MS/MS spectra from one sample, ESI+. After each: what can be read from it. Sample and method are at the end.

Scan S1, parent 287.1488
55.055[7%] [C4H7+],
69.034[7%] [C4H5O+],
81.070[6%] [C6H9+],
85.028[6%] [C4H5O2+],
85.065[4%] [C5H9O+],
95.085[5%] [C7H11+ (loss of C7H12O6)],
97.101[15%] [C7H13+ (loss of C7H10O6)],
101.060[4%] [C5H9O2+ (loss of C9H14O4)],
113.060[100%] [C6H9O2+ (loss of C8H14O4)],
125.096[7%] [C8H13O+ (loss of C6H10O5)],
133.101[8%] [C10H13+ (loss of C4H10O6)],
145.049[28%] [C6H9O4+ (loss of C8H14O2)],
151.112[6%] [C10H15O+ (loss of C4H8O5)],
287.149[27%] [C14H23O6+ precursor]
What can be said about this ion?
C14H23O6+; most likely C14H22O6 as [M+H]+. No structure assigned. Confidence 0.78. RT 253 s.

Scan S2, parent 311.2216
71.049[42%] [C4H7O+],
105.070[37%] [C8H9+],
107.085[66%] [C8H11+],
109.101[38%] [C8H13+],
123.080[40%] [C8H11O+ (loss of C10H20O3)],
125.096[77%] [C8H13O+ (loss of C10H18O3)],
127.112[71%] [C8H15O+ (loss of C10H16O3)],
155.107[51%] [C9H15O2+ (loss of C9H16O2)],
175.148[47%] [C13H19+ (loss of C5H12O4)],
189.127[41%],
193.159[95%] [C13H21O+ (loss of C5H10O3)],
211.169[100%] [C13H23O2+ (loss of C5H8O2)],
275.200[48%] [C18H27O2+ (loss of 2 H2O)],
293.211[54%] [C18H29O3+ (loss of H2O)]
Best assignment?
Composition C18H31O4+; not identified further. Confidence 1.00. RT 253 s.

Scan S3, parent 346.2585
107.085[16%] [C8H11+],
109.101[12%] [C8H13+],
123.080[15%] [C8H11O+],
125.096[13%] [C8H13O+],
127.112[25%] [C8H15O+],
155.107[23%] [C9H15O2+ (loss of C9H21NO3)],
169.122[12%] [C10H17O2+ (loss of C8H19NO3)],
175.148[18%] [C13H19+ (loss of C5H17NO5)],
193.159[38%],
211.169[72%] [C13H23O2+ (loss of C5H13NO3)],
275.200[26%] [C18H27O2+ (loss of H9NO3)],
293.211[40%] [C18H29O3+ (loss of 2 H2O + NH3)],
311.221[100%] [C18H31O4+ (loss of H2O + NH3)],
312.224[12%]
Which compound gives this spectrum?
C18H36NO5+; most likely C18H32O5 as [M+NH4]+. No structure assigned. Confidence 0.92. RT 254 s.

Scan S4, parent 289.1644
55.055[20%] [C4H7+],
83.049[10%] [C5H7O+],
83.085[16%] [C6H11+],
97.101[57%] [C7H13+ (loss of C7H12O6)],
101.060[65%] [C5H9O2+ (loss of C9H16O4)],
107.086[8%] [C8H11+ (loss of C6H14O6)],
111.044[90%] [C6H7O2+ (loss of C8H18O4)],
125.096[100%] [C8H13O+ (loss of C6H12O5)],
126.099[5%],
129.054[70%] [C6H9O3+ (loss of C8H16O3)],
143.107[80%] [C8H15O2+ (loss of C6H10O4)],
147.065[33%] [C6H11O4+ (loss of C8H14O2)],
253.143[19%] [C14H21O4+ (loss of 2 H2O)],
289.164[9%] [C14H25O6+ precursor]
Which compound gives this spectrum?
Composition C14H25O6+; not identified further. Confidence 0.99. RT 263 s.

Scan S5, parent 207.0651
84.960[10%],
91.054[4%] [C7H7+ (loss of C4H4O4)],
119.049[13%] [C8H7O+ (loss of C3H4O3)],
121.065[3%] [C8H9O+ (loss of C3H2O3)],
136.052[4%] [C8H8O2+•],
143.997[6%],
147.044[17%] [C9H7O2+ (loss of C2H4O2)],
149.060[3%] [C9H9O2+ (loss of C2H2O2)],
149.096[4%],
151.075[10%] [C9H11O2+ (loss of C2O2)],
164.047[15%] [C9H8O3+•],
179.070[25%] [C10H11O3+ (loss of CO)],
192.042[8%] [C10H8O4+•],
207.065[100%] [C11H11O4+ precursor]
Best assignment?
Composition C11H11O4+; not identified further. Confidence 1.00. RT 264 s.

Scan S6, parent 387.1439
81.070[16%] [C6H9+],
101.060[30%] [C5H9O2+],
111.044[27%] [C6H7O2+],
121.101[23%] [C9H13+],
129.055[26%] [C6H9O3+],
137.060[34%] [C8H9O2+],
139.112[30%] [C9H15O+],
167.070[38%] [C9H11O3+],
203.128[30%],
241.143[20%],
305.080[17%] [C19H13O4+ (loss of C2H10O3)],
309.112[23%] [C19H17O4+ (loss of C2H6O3)],
337.106[27%] [C20H17O5+ (loss of CH6O2)],
387.143[100%] [C21H23O7+ precursor]
Which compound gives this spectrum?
Composition C21H23O7+; not identified further. Confidence 0.93. RT 265 s.

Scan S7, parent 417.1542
99.044[10%] [C5H7O2+],
107.049[3%],
125.096[4%] [C8H13O+],
149.060[5%] [C9H9O2+],
167.070[100%] [C9H11O3+],
168.074[6%],
173.060[19%] [C11H9O2+],
181.049[44%] [C9H9O4+],
191.070[11%] [C11H11O3+],
205.086[5%] [C12H13O3+],
233.081[11%] [C13H13O4+ (loss of C9H12O4)],
235.096[5%] [C13H15O4+ (loss of C9H10O4)],
387.144[14%] [C21H23O7+ (loss of CH2O)],
417.154[35%] [C22H25O8+ precursor]
Which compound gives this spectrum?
Composition C22H25O8+; not identified further. Confidence 0.98. RT 268 s.

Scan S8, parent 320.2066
69.070[24%] [C5H9+],
83.085[26%] [C6H11+],
91.054[44%] [C7H7+],
111.080[23%] [C7H11O+],
115.075[100%] [C6H11O2+],
125.060[15%] [C7H9O2+ (loss of C8H21NO4)],
125.096[24%] [C8H13O+ (loss of C7H17NO5)],
129.091[78%] [C7H13O2+ (loss of C8H17NO4)],
143.070[56%] [C7H11O3+ (loss of C8H19NO3)],
143.107[17%] [C8H15O2+ (loss of C7H15NO4)],
161.081[52%] [C7H13O4+ (loss of C8H17NO2)],
175.097[40%] [C8H15O4+ (loss of C7H15NO2)],
189.112[21%] [C9H17O4+ (loss of C6H13NO2)],
228.232[24%]
Identity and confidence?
Composition C15H30NO6+; not identified further. Confidence 0.98. RT 279 s.

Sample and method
Source given for the study: built environment
MS platform: Q Exactive
Preparation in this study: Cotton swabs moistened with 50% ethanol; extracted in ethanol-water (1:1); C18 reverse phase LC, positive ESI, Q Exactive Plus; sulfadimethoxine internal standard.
Method: C18 positive ESI Q Exactive Plus
Surface location: elevator_DoorClose
Extract: 50% ethanol
Setting: research building
Material: plastic surface swab
Data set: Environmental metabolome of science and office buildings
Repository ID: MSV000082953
